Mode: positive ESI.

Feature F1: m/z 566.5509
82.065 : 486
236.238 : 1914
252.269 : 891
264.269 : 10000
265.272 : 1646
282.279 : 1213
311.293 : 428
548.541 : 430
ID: Cer 18:1;O2/18:0, C36H71NO3, [M+H]+; ceramide by its class-specific fragments. RT 5.6 min.
Peak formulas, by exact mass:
  82.065 C5H8N+
  236.238 C16H30N+
  252.269 C17H34N+
  264.269 C18H34N+
  282.279 C18H36NO+
  548.541 C36H70NO2+ (loss of H2O)

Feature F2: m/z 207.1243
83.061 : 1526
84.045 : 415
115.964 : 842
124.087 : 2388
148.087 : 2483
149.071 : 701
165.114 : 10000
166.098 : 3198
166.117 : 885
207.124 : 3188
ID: Composition C10H15N4O+; not identified further. (p = 0.95). RT 5.5 min.
Peak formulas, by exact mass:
  83.061 C4H7N2+ (loss of C6H8N2O)
  84.045 C4H6NO+ (loss of C6H9N3)
  124.087 C6H10N3+ (loss of C4H5NO)
  148.087 C8H10N3+ (loss of C2H5NO)
  149.071 C8H9N2O+ (loss of C2H6N2)
  165.114 C8H13N4+ (loss of C2H2O)
  166.098 C8H12N3O+ (loss of C2H3N)
  207.124 C10H15N4O+ precursor

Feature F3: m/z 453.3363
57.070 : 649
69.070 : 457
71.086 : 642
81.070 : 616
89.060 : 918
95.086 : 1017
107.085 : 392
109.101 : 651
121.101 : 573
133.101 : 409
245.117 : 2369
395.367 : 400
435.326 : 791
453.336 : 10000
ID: Composition C30H45O3+; not identified further. (p = 0.93). RT 5.5 min.
Peak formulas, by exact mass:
  57.070 C4H9+
  69.070 C5H9+
  71.086 C5H11+
  81.070 C6H9+
  95.086 C7H11+
  107.085 C8H11+
  109.101 C8H13+
  121.101 C9H13+
  133.101 C10H13+
  245.117 C15H17O3+
  435.326 C30H43O2+ (loss of H2O)
  453.336 C30H45O3+ precursor

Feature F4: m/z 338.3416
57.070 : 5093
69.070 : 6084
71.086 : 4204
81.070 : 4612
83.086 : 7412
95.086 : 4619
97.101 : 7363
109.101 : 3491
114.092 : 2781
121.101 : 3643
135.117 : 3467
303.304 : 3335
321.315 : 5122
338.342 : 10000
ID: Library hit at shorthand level: FA 22:1 amide | C22H43NO | [M+H]+. Class: fatty acid amide. RT 5.8 min.
Peak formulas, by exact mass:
  57.070 C4H9+
  69.070 C5H9+
  71.086 C5H11+
  81.070 C6H9+
  83.086 C6H11+
  95.086 C7H11+
  97.101 C7H13+
  109.101 C8H13+
  114.092 C6H12NO+
  121.101 C9H13+
  135.117 C10H15+
  303.304 C22H39+ (loss of H2O + NH3)
  321.315 C22H41O+ (loss of NH3)
  338.342 C22H44NO+ precursor

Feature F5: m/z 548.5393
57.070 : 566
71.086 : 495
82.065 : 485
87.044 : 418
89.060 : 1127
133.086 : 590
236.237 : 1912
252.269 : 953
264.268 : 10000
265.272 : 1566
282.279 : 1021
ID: [M+H-H2O]+ of Cer 18:1;O2/18:0, C36H71NO3 (rule-based lipid annotation). RT 5.7 min.
Peak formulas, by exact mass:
  57.070 C4H9+
  71.086 C5H11+
  82.065 C5H8N+
  87.044 C4H7O2+
  236.237 C16H30N+
  252.269 C17H34N+
  264.268 C18H34N+
  282.279 C18H36NO+

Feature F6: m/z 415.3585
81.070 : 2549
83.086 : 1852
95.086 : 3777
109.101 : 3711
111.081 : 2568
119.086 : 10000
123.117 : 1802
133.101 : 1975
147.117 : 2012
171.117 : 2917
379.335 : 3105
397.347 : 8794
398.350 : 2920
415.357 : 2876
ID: Composition C28H47O2+; not identified further. Class: Steroids and steroid derivatives. (p = 1.00). RT 5.6 min.
Peak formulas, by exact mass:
  81.070 C6H9+
  83.086 C6H11+
  95.086 C7H11+
  109.101 C8H13+
  111.081 C7H11O+
  119.086 C9H11+
  123.117 C9H15+
  133.101 C10H13+
  147.117 C11H15+
  171.117 C13H15+
  379.335 C28H43+ (loss of 2 H2O)
  397.347 C28H45O+ (loss of H2O)
  415.357 C28H47O2+ precursor

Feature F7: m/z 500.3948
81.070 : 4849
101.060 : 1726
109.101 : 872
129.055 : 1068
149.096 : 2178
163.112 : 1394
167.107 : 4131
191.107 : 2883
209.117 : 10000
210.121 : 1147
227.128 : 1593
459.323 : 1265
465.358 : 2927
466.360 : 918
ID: C28H54NO6+; most likely C28H50O6 as [M+NH4]+. No structure assigned. (p = 0.97). RT 5.5 min.
Peak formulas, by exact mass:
  81.070 C6H9+
  101.060 C5H9O2+
  109.101 C8H13+
  129.055 C6H9O3+
  149.096 C10H13O+
  163.112 C11H15O+
  167.107 C10H15O2+
  191.107 C12H15O2+
  209.117 C12H17O3+
  227.128 C12H19O4+
  465.358 C28H49O5+ (loss of H2O + NH3)

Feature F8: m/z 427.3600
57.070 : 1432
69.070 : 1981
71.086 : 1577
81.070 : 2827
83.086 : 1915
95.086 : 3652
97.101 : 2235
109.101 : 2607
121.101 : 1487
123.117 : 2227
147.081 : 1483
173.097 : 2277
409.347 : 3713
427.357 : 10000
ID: Composition C29H47O2+; not identified further. Class: Steroids and steroid derivatives. (p = 0.98). RT 5.6 min.
Candidates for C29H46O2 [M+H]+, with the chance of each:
  0.07 CCC(CCC(C)C1CCC2(C)C1CCC1C2CC(=O)C2=CC(=O)CCC21C)C(C)C
  0.06 CCC(CCC(C)C1CCC2C3=CC(=O)C4CC(=O)CCC4(C)C3CCC21C)C(C)C (in silico)
  0.87 something else
Peak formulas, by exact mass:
  57.070 C4H9+
  69.070 C5H9+
  71.086 C5H11+
  81.070 C6H9+
  83.086 C6H11+
  95.086 C7H11+
  97.101 C7H13+
  109.101 C8H13+
  121.101 C9H13+
  123.117 C9H15+
  147.081 C10H11O+
  173.097 C12H13O+
  409.347 C29H45O+ (loss of H2O)
  427.357 C29H47O2+ precursor

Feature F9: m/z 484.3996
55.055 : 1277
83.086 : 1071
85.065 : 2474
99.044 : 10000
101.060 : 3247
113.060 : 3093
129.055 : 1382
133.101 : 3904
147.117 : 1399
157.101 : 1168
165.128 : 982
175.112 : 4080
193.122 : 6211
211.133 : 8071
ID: C28H54NO5+; most likely C28H50O5 as [M+NH4]+. No structure assigned. (p = 0.96). RT 5.7 min.
Peak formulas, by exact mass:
  55.055 C4H7+
  83.086 C6H11+
  85.065 C5H9O+
  99.044 C5H7O2+
  101.060 C5H9O2+
  113.060 C6H9O2+
  129.055 C6H9O3+
  133.101 C10H13+
  147.117 C11H15+
  157.101 C12H13+
  165.128 C11H17O+
  175.112 C12H15O+
  193.122 C12H17O2+
  211.133 C12H19O3+

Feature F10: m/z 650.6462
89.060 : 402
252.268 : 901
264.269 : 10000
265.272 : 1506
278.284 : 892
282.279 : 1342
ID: Fragments are those of a ceramide. Mass fits Cer 18:1;O2/24:0, C42H83NO3, as [M+H]+. RT 5.6 min.
Peak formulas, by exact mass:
  252.268 C17H34N+
  264.269 C18H34N+
  278.284 C19H36N+
  282.279 C18H36NO+

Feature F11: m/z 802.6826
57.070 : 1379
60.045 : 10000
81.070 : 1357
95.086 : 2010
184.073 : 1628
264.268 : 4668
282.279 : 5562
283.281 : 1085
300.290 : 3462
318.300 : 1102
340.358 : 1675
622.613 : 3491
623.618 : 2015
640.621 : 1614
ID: C46H92NO9+; most likely C46H91NO9 as [M+H]+. No structure assigned. Class: Fatty Acyls. (p = 0.96). RT 5.7 min.
Peak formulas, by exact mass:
  57.070 C4H9+
  60.045 C2H6NO+
  81.070 C6H9+
  95.086 C7H11+
  184.073 C9H12O4+•
  264.268 C18H34N+
  282.279 C18H36NO+
  300.290 C18H38NO2+
  318.300 C18H40NO3+
  340.358 C22H46NO+
  622.613 C40H80NO3+ (loss of C6H12O6)

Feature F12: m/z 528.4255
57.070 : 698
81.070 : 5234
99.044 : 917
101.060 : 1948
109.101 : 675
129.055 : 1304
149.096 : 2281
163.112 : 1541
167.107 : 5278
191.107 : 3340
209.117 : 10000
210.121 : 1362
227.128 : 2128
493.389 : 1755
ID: C30H58NO6+; most likely C30H54O6 as [M+NH4]+. No structure assigned. (p = 0.96). RT 5.7 min.
Peak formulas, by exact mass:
  57.070 C4H9+
  81.070 C6H9+
  99.044 C5H7O2+
  101.060 C5H9O2+
  109.101 C8H13+
  129.055 C6H9O3+
  149.096 C10H13O+
  163.112 C11H15O+
  167.107 C10H15O2+
  191.107 C12H15O2+
  209.117 C12H17O3+
  227.128 C12H19O4+
  493.389 C30H53O5+ (loss of H2O + NH3)

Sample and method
Species: Homo sapiens
Acquired on: Q Exactive
Time: day 7
Material: feces
Extract: ethanol-water (9:1)
Method: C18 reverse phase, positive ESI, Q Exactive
